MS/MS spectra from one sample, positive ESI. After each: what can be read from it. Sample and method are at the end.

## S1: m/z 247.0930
56.050	8	C3H6N+ (loss of C6H9NO6)
58.066	2	C3H8N+ (loss of C6H7NO6)
74.061	3	C3H8NO+ (loss of C6H7NO5)
84.961	3
88.040	7	C3H6NO2+ (loss of C6H9NO4)
102.055	42	C4H8NO2+ (loss of C5H7NO4)
116.071	15	C5H10NO2+ (loss of C4H5NO4)
124.087	4
132.066	12	C5H10NO3+ (loss of C4H5NO3)
143.082	14	C6H11N2O2+ (loss of C3H4O4)
160.061	7	C6H10NO4+ (loss of C3H5NO2)
171.077	56	C7H11N2O3+ (loss of C2H4O3)
172.079	3
184.084	3
203.103	3	C8H15N2O4+ (loss of CO2)
229.083	4	C9H13N2O5+ (loss of H2O)
230.090	15	C9H14N2O5+•
247.093	100	C9H15N2O6+ precursor
Call: Best ion formula, uncertain: C9H15N2O6+. Estimated probability 0.53. Retention time: 1.6 min.

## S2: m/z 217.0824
58.066	7	C3H8N+ (loss of C5H5NO5)
70.066	47	C4H8N+ (loss of C4H5NO5)
74.932	9
102.056	100	C4H8NO2+ (loss of C4H5NO3)
112.076	45	C6H10NO+ (loss of C2H3NO4)
115.087	13	C5H11N2O+ (loss of C3H2O4)
116.071	17	C5H10NO2+ (loss of C3H3NO3)
143.082	60	C6H11N2O2+ (loss of C2H2O3)
157.061	9	C6H9N2O3+ (loss of C2H4O2)
157.097	13
158.081	27	C7H12NO3+ (loss of CHNO2)
160.061	7	C6H10NO4+ (loss of C2H3NO)
171.077	15	C7H11N2O3+ (loss of CH2O2)
187.108	8
188.107	8
189.087	74	C7H13N2O4+ (loss of CO)
200.104	9
217.082	12	C8H13N2O5+ precursor
Call: Likely formula C8H12N2O5 ([M+H]+, ion C8H13N2O5+). Estimated probability 0.79. Retention time: 1.6 min.
Possible structures (probability): Ethylenediaminetriacetic acid, O=C(O)CNCCN(CC(=O)O)CC(=O)O as [M+H-H2O]+ (6%); 2-[4-(carboxymethyl)-3-oxopiperazin-1-yl]acetic acid, O=C(O)CN1CCN(CC(=O)O)C(=O)C1 as [M+H]+ (4%); none of these (90%)

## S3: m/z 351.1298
59.061	20
69.034	100	C4H5O+
81.034	52	C5H5O+
83.050	14	C5H7O+
85.029	25	C4H5O2+
87.045	67	C4H7O2+
97.029	11	C5H5O2+
99.045	12	C5H7O2+
105.055	17	C4H9O3+
109.029	45	C6H5O2+
115.039	44	C5H7O3+
127.039	39	C6H7O3+
133.050	45	C5H9O4+
147.066	13	C6H11O4+
187.061	15	C8H11O5+ (loss of C6H12O5)
207.092	9
213.076	15	C10H13O5+ (loss of C4H10O5)
229.071	10	C10H13O6+ (loss of C4H10O4)
Call: The ion is C14H23O10+. Estimated probability 0.95. Retention time: 1.6 min.

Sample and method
Source: Homo sapiens
Mass spectrometer: Q-Exactive
Preparation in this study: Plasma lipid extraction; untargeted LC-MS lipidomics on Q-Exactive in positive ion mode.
Clinical group: early-stage lung cancer
Method: positive mode LC-MS, Q-Exactive
Material: plasma
Dataset: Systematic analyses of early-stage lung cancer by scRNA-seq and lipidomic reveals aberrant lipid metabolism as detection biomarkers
